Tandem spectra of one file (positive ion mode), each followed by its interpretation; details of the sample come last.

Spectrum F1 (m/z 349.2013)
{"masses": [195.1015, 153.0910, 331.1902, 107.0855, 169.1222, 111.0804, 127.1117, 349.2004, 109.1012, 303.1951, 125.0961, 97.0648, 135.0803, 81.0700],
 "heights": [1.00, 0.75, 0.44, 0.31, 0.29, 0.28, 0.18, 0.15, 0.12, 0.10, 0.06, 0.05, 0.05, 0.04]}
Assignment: Fragment formulas: 331.1902 C20H27O4+, 195.1015 C11H15O3+, 153.0910 C9H13O2+, 107.0855 C8H11+. The ion is C20H29O5+. It comes off at 7.6 min.

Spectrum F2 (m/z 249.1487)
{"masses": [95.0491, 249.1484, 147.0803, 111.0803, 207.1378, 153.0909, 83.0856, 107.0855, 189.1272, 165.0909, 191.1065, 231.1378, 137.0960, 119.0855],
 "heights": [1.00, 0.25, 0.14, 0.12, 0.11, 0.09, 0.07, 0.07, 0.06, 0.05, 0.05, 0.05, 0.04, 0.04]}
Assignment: Main product ions: 207.1378 C13H19O2+, 153.0909 C9H13O2+, 147.0803 C10H11O+, 111.0803 C7H11O+, 95.0491 C6H7O+, 83.0856 C6H11+. The ion is C15H21O3+. It comes off at 7.6 min.

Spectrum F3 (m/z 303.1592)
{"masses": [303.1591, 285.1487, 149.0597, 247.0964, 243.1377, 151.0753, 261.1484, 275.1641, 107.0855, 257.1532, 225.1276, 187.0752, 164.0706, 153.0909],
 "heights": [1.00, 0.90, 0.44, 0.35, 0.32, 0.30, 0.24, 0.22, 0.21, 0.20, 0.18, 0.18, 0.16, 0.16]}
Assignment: Peaks explained: 285.1487 C18H21O3+, 149.0597 C9H9O2+. The ion is C18H23O4+. It comes off at 7.6 min.

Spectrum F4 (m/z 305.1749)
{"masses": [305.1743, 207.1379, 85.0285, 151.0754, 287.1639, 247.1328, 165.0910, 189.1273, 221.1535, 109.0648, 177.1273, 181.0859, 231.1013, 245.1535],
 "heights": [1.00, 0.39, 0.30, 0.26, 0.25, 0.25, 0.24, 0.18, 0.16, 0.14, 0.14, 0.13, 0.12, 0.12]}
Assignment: Fragment formulas: 207.1379 C13H19O2+, 151.0754 C9H11O2+, 85.0285 C4H5O2+. The ion is C18H25O4+. It comes off at 7.6 min.

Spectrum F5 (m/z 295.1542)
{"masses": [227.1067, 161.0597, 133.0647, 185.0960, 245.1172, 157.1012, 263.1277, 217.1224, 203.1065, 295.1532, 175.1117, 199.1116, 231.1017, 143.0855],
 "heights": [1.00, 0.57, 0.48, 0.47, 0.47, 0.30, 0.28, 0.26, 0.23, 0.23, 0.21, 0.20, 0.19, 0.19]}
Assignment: Fragments: 245.1172 C15H17O3+, 227.1067 C15H15O2+, 185.0960 C13H13O+, 161.0597 C10H9O2+, 157.1012 C12H13+, 133.0647 C9H9O+. The ion is C16H23O5+. It comes off at 7.6 min.

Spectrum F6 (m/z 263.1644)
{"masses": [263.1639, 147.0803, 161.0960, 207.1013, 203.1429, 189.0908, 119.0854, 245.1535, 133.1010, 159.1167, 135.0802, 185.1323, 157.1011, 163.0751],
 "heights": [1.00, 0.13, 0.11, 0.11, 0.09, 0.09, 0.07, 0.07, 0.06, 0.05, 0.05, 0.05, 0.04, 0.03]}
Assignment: Main product ions: 207.1013 C12H15O3+, 203.1429 C14H19O+, 161.0960 C11H13O+, 147.0803 C10H11O+. The ion is C16H23O3+. It comes off at 7.6 min.

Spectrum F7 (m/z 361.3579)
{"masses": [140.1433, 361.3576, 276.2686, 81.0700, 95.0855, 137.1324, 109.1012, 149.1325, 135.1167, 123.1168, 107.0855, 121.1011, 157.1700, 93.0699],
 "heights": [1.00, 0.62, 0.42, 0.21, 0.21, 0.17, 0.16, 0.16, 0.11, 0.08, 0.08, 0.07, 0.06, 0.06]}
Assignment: Peaks explained: 276.2686 C19H34N+, 140.1433 C9H18N+, 81.0700 C6H9+. Likely formula C24H44N2 ([M+H]+, ion C24H45N2+). It comes off at 7.6 min.

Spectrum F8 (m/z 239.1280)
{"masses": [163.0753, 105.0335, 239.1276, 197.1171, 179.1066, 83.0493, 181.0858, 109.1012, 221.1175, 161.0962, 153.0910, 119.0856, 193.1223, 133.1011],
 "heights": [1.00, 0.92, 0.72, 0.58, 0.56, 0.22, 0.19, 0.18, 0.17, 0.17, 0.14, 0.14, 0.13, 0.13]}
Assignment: Fragments: 197.1171 C11H17O3+, 181.0858 C10H13O3+, 179.1066 C11H15O2+, 163.0753 C10H11O2+, 105.0335 C7H5O+, 83.0493 C5H7O+. Likely formula C13H18O4 ([M+H]+, ion C13H19O4+). Likely class: Benzene and substituted derivatives. It comes off at 7.6 min.

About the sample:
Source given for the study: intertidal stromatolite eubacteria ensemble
Acquired on: Q Exactive
Preparation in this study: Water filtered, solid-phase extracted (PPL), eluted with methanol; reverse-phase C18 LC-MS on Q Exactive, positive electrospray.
Site: S9
Extract: methanol (100%)
Setting: marine water
Material: pool water (dissolved organic matter)
Method: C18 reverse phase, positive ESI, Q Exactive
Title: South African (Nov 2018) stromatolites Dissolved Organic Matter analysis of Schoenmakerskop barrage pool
